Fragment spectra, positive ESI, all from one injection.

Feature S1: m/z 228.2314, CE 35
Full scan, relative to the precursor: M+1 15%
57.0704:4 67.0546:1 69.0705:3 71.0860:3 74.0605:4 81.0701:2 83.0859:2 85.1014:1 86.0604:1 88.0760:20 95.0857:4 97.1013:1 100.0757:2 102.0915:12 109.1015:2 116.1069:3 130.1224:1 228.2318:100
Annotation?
Tetradecanamide, CCCCCCCCCCCCCC(N)=O or a close isomer (C14H29NO, [M+H]+). Likely class: Fatty Acyls. Estimated probability 0.92. Retention 111 s.
Peaks:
57.0704 C4H9+
67.0546 C5H7+
69.0705 C5H9+
71.0860 C5H11+
74.0605 C3H8NO+
81.0701 C6H9+
83.0859 C6H11+
85.1014 C6H13+
86.0604 C4H8NO+
88.0760 C4H10NO+
95.0857 C7H11+
97.1013 C7H13+
100.0757 C5H10NO+
102.0915 C5H12NO+
109.1015 C8H13+
116.1069 C6H14NO+
130.1224 C7H16NO+ (C7H14 lost)
228.2318 C14H30NO+ (precursor)
Possible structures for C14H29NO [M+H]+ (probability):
Tetradecanamide, CCCCCCCCCCCCCC(N)=O 0.92
not listed 0.08

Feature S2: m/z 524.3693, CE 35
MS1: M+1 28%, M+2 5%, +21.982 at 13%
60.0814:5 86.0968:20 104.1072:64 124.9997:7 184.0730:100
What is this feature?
Lipid: LPC 18:0 (C26H54NO7P, [M+H]+). Retention 114 s.
Peaks:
60.0814 C3H10N+
86.0968 C5H12N+
104.1072 C5H14NO+
124.9997 C2H6O4P+
184.0730 C5H15NO4P+

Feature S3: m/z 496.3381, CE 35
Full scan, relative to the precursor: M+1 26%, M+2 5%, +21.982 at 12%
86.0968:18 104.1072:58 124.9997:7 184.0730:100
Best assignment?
[M+H]+ of LPC 16:0, C24H50NO7P (rule-based lipid annotation). Retention 114 s.
Peaks:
86.0968 C5H12N+
104.1072 C5H14NO+
124.9997 C2H6O4P+
184.0730 C5H15NO4P+

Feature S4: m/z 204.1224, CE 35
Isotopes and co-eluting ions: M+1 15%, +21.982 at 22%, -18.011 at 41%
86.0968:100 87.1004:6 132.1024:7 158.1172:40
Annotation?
Composition C9H18NO4+; not identified further. Likely class: Carboxylic acids and derivatives. Estimated probability 1.00. Retention 120 s.
Peaks:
86.0968 C5H12N+
132.1024 C6H14NO2+ (C3H4O2 lost)
158.1172 C8H16NO2+ (CH2O2 lost)

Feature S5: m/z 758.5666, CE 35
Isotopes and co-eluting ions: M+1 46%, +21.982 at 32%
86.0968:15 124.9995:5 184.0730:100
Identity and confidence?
Level 3: PC 34:2 | C42H80NO8P | [M+H]+. Retention 123 s.
Peaks:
86.0968 C5H12N+
124.9995 C2H6O4P+
184.0730 C5H15NO4P+

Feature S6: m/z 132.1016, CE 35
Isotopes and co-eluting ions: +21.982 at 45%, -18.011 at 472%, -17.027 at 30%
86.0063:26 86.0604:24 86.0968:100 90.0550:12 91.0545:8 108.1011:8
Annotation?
Likely formula C6H13NO2 ([M+H]+, ion C6H14NO2+). Likely class: Carboxylic acids and derivatives. Estimated probability 0.97. Retention 124 s.
Peaks:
86.0604 C4H8NO+ (C2H6O lost)
86.0968 C5H12N+ (CH2O2 lost)
90.0550 C3H8NO2+ (C3H6 lost)
Possible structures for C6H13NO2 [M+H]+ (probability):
Leucine, CC(C)CC(N)C(=O)O 0.18
2-(propylamino)propanoic acid, CCCNC(C)C(=O)O 0.04
Isoleucine, CCC(C)C(N)C(=O)O 0.04
not listed 0.74

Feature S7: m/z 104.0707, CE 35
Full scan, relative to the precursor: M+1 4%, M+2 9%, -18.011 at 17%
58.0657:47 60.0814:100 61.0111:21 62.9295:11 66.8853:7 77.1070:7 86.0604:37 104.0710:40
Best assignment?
Likely formula C4H9NO2 ([M+H]+, ion C4H10NO2+). Likely class: Carboxylic acids and derivatives. Estimated probability 0.95. Retention 130 s.
Peaks:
58.0657 C3H8N+ (CH2O2 lost)
60.0814 C3H10N+ (CO2 lost)
86.0604 C4H8NO+ (H2O lost)
104.0710 C4H10NO2+ (precursor)
Possible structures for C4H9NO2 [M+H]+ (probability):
gamma-Aminobutyric acid, NCCCC(=O)O 0.47
not listed 0.53

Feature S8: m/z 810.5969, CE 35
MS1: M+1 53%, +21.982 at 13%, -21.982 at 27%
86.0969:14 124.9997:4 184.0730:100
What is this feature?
phosphatidylcholine; PC 38:4; C46H84NO8P; [M+H]+. Retention 130 s.
Peaks:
86.0969 C5H12N+
124.9997 C2H6O4P+
184.0730 C5H15NO4P+

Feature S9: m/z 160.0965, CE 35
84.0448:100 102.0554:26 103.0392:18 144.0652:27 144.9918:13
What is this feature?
Composition C7H14NO3+; not identified further. Estimated probability 0.99. Retention 133 s.
Peaks:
84.0448 C4H6NO+ (C3H8O2 lost)
102.0554 C4H8NO2+ (C3H6O lost)
103.0392 C4H7O3+ (C3H7N lost)
144.0652 C6H10NO3+ (CH4 lost)

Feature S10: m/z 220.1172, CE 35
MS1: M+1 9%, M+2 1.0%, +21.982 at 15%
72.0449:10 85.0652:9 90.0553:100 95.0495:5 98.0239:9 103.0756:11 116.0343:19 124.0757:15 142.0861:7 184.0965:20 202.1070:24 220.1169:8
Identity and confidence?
pantothenic acid, C9H17NO5, [M+H]+, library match (level 2). SMILES CC(C)(CO)C(O)C(=O)NCCC(=O)O. Belongs to Organic oxygen compounds > Organooxygen compounds. Retention 137 s.
Peaks:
72.0449 C3H6NO+
85.0652 C5H9O+
90.0553 C3H8NO2+
95.0495 C6H7O+
98.0239 C4H4NO2+
103.0756 C5H11O2+ (piece *C(O)C(C)(C)CO)
116.0343 C4H6NO3+ (piece *C(=O)NCCC(=O)O)
124.0757 C7H10NO+ (C2H8O4 lost)
142.0861 C7H12NO2+ (C2H6O3 lost)
184.0965 C9H14NO3+ (2 H2O lost)
202.1070 C9H16NO4+ (H2O lost)
220.1169 C9H18NO5+ (precursor)

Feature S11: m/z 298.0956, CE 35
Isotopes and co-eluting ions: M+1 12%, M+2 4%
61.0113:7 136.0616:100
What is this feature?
[M+H]+ of 5'-methylthioadenosine (C11H15N5O3S); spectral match. CSCC1OC(n2cnc3c(N)ncnc32)C(O)C1O. Compound class: Nucleosides, nucleotides, and analogues > 5-deoxyribonucleosides. Retention 137 s.
Peaks:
61.0113 C2H5S+
136.0616 C5H6N5+ protonated adenine

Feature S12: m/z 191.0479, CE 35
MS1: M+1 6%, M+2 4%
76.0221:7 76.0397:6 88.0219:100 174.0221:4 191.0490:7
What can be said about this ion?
Likely formula C6H10N2O3S ([M+H]+, ion C6H11N2O3S+). Estimated probability 1.00. Retention 144 s.
Peaks:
76.0221 C2H6NS+
76.0397 C2H6NO2+
88.0219 C3H6NS+
174.0221 C6H8NO3S+ (NH3 lost)
191.0490 C6H11N2O3S+ (precursor)
Possible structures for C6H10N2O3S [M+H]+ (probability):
2-[[(4R)-1,3-thiazolidine-4-carbonyl]amino]acetic acid, O=C(O)CNC(=O)C1CSCN1 (in silico) 0.19
not listed 0.81

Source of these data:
Organism: Mus musculus
Acquired on: Thermo Q Exactive Orbitrap
Study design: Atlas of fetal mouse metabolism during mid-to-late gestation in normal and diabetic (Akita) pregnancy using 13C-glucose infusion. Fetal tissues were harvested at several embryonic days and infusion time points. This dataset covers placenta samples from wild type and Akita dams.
Material: placenta
Genotype: wild type
Method: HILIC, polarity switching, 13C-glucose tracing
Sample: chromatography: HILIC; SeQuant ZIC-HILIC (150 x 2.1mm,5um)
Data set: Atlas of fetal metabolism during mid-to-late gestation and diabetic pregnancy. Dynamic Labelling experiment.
